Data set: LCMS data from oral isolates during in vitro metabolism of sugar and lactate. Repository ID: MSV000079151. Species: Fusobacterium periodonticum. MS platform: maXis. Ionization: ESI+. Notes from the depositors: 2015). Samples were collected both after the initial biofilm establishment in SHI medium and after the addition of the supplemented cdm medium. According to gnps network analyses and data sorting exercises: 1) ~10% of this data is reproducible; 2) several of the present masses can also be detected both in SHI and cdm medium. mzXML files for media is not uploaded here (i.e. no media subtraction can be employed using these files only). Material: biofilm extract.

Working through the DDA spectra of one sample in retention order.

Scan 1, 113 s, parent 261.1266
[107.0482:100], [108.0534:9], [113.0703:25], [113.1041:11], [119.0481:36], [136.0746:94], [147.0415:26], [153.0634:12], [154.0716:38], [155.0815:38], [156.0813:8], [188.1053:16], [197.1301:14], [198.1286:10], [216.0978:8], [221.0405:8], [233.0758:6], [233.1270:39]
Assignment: cyclo(tyrosyl-prolyl), O=C1NC(Cc2ccc(O)cc2)C(=O)N2CCCC12 or a close isomer (C14H16N2O3, [M+H]+).
Chance of each structure for C14H16N2O3 [M+H]+: cyclo(tyrosyl-prolyl), O=C1NC(Cc2ccc(O)cc2)C(=O)N2CCCC12: 90%; something else: 10%
Peak assignments: 107.0482 C7H7O+; 113.0703 C5H9N2O+; 119.0481 C8H7O+; 136.0746 C8H10NO+; 155.0815 C7H11N2O2+; 156.0813 C11H10N+; 188.1053 C12H14NO+; 233.1270 C13H17N2O2+

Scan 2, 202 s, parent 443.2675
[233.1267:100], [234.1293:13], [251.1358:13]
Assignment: The ion is C22H36N4NaO4+.

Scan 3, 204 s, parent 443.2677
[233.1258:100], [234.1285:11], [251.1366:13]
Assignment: The ion is C22H36N4NaO4+.

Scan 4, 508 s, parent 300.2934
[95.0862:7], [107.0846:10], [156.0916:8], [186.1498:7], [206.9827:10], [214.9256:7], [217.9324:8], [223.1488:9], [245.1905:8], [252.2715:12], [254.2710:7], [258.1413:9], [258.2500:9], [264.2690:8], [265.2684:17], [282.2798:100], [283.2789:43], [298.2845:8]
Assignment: The ion is C18H38NO2+.
Peak assignments: 95.0862 C7H11+; 107.0846 C8H11+; 186.1498 C10H20NO2+; 264.2690 C18H34N+; 282.2798 C18H36NO+

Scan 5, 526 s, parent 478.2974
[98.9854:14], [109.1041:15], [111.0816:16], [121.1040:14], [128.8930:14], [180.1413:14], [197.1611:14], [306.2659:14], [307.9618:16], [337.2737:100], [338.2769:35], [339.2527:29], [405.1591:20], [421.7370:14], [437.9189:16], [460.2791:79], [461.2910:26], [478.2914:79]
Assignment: LPE 18:2, C23H44NO7P, [M+H]+; lysophosphatidylethanolamine by its class-specific fragments.
Peak assignments: 98.9854 H4O4P+; 111.0816 C7H11O+; 306.2659 C16H36NO4+; 337.2737 C21H37O3+; 339.2527 C20H35O4+; 460.2791 C23H43NO6P+; 478.2914 C23H45NO7P+ (precursor)

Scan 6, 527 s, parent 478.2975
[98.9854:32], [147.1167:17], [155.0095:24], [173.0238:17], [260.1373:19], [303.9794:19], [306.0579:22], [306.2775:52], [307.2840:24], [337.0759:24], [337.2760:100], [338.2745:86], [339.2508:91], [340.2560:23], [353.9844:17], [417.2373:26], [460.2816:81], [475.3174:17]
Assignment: lysophosphatidylethanolamine; LPE 18:2; C23H44NO7P; [M+H]+.
Peak assignments: 98.9854 H4O4P+; 147.1167 C11H15+; 155.0095 C3H8O5P+; 260.1373 C12H23NO3P+; 306.2775 C20H36NO+; 337.2760 C21H37O3+; 339.2508 C20H35O4+; 417.2373 C21H38O6P+; 460.2816 C23H43NO6P+

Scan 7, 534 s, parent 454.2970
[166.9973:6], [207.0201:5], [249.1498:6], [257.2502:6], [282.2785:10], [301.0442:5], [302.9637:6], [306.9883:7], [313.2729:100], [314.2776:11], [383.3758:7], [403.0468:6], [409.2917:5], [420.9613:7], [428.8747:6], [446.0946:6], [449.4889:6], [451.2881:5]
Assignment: Fragments are those of a lysophosphatidylethanolamine. Mass fits LPE 16:0, C21H44NO7P, as [M+H]+.
Peak assignments: 249.1498 C15H21O3+; 282.2785 C18H36NO+; 313.2729 C19H37O3+

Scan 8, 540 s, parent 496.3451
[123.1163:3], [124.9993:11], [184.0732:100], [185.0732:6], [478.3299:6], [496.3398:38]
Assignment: The ion is C24H51NO7P+.
Peak assignments: 124.9993 C2H6O4P+; 478.3299 C24H49NO6P+; 496.3398 C24H51NO7P+ (precursor)

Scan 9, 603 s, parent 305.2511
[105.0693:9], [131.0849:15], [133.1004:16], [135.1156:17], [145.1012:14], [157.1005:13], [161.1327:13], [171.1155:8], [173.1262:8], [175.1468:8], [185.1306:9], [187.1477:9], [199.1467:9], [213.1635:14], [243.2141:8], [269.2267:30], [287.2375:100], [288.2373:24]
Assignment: The ion is C20H33O2+.
Chance of each structure for C20H32O2 [M+H]+: Drostanolone, CC1CC2(C)C(CCC3C4CCC(O)C4(C)CCC32)CC1=O: 10%; mestanolone, CC12CCC(=O)CC1CCC1C2CCC2(C)C1CCC2(C)O: 3%; something else: 87%
Peak assignments: 105.0693 C8H9+; 131.0849 C10H11+; 133.1004 C10H13+; 135.1156 C10H15+; 145.1012 C11H13+; 157.1005 C12H13+; 161.1327 C12H17+; 175.1468 C13H19+; 187.1477 C14H19+; 269.2267 C20H29+; 287.2375 C20H31O+

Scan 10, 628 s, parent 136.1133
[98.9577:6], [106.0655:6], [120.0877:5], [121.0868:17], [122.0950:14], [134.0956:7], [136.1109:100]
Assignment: The ion is C9H14N+.
Peak assignments: 106.0655 C7H8N+; 122.0950 C8H12N+; 136.1109 C9H14N+ (precursor)

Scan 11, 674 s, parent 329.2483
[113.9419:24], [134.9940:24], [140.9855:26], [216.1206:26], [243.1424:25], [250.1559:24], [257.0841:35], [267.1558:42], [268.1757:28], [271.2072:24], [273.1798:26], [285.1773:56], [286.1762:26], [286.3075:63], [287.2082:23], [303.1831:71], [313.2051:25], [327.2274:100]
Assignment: Unknown.

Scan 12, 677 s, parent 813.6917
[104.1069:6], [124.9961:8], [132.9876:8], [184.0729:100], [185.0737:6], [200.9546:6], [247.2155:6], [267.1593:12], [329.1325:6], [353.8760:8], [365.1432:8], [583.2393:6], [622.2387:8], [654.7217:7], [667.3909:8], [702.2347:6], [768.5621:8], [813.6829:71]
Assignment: Lipid: SM 42:2;O2 (C47H93N2O6P, [M+H]+).
Peak assignments: 104.1069 C5H14NO+; 184.0729 C5H15NO4P+; 813.6829 C47H94N2O6P+ (precursor)

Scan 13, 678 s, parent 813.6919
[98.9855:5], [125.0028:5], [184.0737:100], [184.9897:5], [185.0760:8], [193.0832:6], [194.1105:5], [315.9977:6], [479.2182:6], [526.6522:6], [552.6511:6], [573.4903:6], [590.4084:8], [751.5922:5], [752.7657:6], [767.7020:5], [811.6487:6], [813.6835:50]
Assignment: [M+H]+ of SM 42:2;O2, C47H93N2O6P (rule-based lipid annotation).
Peak assignments: 98.9855 H4O4P+; 813.6835 C47H94N2O6P+ (precursor)

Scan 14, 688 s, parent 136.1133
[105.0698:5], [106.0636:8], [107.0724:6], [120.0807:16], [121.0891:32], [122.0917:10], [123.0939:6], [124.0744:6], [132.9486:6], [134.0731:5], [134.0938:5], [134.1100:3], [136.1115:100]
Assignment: The ion is C9H14N+.
Peak assignments: 105.0698 C8H9+; 106.0636 C7H8N+; 120.0807 C8H10N+

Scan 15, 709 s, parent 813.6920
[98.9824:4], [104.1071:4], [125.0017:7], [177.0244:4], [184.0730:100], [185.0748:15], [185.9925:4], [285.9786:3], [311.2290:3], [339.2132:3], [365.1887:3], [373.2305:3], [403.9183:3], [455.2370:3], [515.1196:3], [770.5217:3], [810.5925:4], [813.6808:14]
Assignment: SM 42:2;O2, C47H93N2O6P, [M+H]+; sphingomyelin by its class-specific fragments.
Peak assignments: 184.0730 C5H15NO4P+; 813.6808 C47H94N2O6P+ (precursor)

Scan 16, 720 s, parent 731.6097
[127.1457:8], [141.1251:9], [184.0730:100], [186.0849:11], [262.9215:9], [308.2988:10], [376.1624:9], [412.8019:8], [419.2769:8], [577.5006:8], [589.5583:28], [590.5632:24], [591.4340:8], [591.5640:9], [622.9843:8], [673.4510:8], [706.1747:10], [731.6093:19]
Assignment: SM 36:1;O2, C41H83N2O6P, [M+H]+; sphingomyelin by its class-specific fragments. Sum composition; the individual chains are not resolved.
Peak assignments: 184.0730 C5H15NO4P+; 590.5632 C35H77NO3P+; 731.6093 C41H84N2O6P+ (precursor)

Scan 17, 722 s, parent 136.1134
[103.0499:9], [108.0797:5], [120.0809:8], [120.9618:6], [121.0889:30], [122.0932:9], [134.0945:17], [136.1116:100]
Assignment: The ion is C9H14N+. Class: Pyridines and derivatives.
Peak assignments: 108.0797 C7H10N+; 120.0809 C8H10N+; 136.1116 C9H14N+ (precursor)

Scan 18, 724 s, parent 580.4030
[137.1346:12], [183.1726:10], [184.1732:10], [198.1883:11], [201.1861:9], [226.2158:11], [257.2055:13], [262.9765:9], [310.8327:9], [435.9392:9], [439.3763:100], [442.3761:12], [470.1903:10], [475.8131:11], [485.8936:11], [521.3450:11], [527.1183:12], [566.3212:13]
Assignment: Level 3: PE 24:0 | C29H58NO8P | [M+H]+.
Peak assignments: 183.1726 C12H23O+; 201.1861 C12H25O2+; 226.2158 C14H28NO+; 439.3763 C27H51O4+

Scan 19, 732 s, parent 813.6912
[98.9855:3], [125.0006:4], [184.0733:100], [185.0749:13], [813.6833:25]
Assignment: [M+H]+ of SM 42:2;O2, C47H93N2O6P (rule-based lipid annotation).
Peak assignments: 125.0006 C2H6O4P+; 813.6833 C47H94N2O6P+ (precursor)

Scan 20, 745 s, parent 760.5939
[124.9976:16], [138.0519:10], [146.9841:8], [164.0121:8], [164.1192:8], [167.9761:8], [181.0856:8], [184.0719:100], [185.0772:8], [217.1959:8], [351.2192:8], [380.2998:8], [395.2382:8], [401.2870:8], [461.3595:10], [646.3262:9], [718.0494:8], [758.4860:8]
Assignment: [M+H]+ of PC 34:1, C42H82NO8P.
Peak assignments: 146.9841 C4H4O4P+; 181.0856 C10H13O3+; 184.0719 C5H15NO4P+; 217.1959 C16H25+

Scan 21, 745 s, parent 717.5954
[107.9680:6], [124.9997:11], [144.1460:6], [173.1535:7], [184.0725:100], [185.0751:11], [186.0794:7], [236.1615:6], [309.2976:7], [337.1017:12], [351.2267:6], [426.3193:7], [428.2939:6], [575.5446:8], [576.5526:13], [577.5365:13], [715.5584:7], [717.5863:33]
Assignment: Level 3: SM 35:1;O2 | C40H81N2O6P | [M+H]+.
Peak assignments: 173.1535 C10H21O2+; 184.0725 C5H15NO4P+; 576.5526 C34H75NO3P+; 717.5863 C40H82N2O6P+ (precursor)

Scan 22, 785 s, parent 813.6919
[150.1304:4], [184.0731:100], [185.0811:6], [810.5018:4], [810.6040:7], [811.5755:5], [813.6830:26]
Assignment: Lipid: SM 42:2;O2 (C47H93N2O6P, [M+H]+).

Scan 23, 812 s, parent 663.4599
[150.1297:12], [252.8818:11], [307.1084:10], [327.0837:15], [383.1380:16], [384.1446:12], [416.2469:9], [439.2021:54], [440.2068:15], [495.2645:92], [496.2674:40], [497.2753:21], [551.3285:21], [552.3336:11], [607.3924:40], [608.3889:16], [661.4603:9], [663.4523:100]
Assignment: [M+H]+ of C42H63O4P. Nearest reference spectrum Tris(2,4-di-tert-butylphenyl)phosphate, CC(C)(C)c1ccc(OP(=O)(Oc2ccc(C(C)(C)C)cc2C(C)(C)C)Oc2ccc(C(C)(C)C)cc2C(C)(C)C)c(C(C)(C)C)c1; the fit is partial, so an isomer is as likely.
Peak assignments: 383.1380 C22H24O4P+; 439.2021 C26H32O4P+; 495.2645 C30H40O4P+; 497.2753 C30H42O4P+; 551.3285 C34H48O4P+; 607.3924 C38H56O4P+; 663.4523 C42H64O4P+ (precursor)

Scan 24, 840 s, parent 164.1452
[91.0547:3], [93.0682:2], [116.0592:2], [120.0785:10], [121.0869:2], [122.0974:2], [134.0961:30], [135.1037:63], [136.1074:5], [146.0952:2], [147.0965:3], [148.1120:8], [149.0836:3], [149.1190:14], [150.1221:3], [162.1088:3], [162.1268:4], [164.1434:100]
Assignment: C11H18N+; most likely C11H17N as [M+H]+. No structure assigned.
Peak assignments: 91.0547 C7H7+; 134.0961 C9H12N+; 148.1120 C10H14N+; 164.1434 C11H18N+ (precursor)
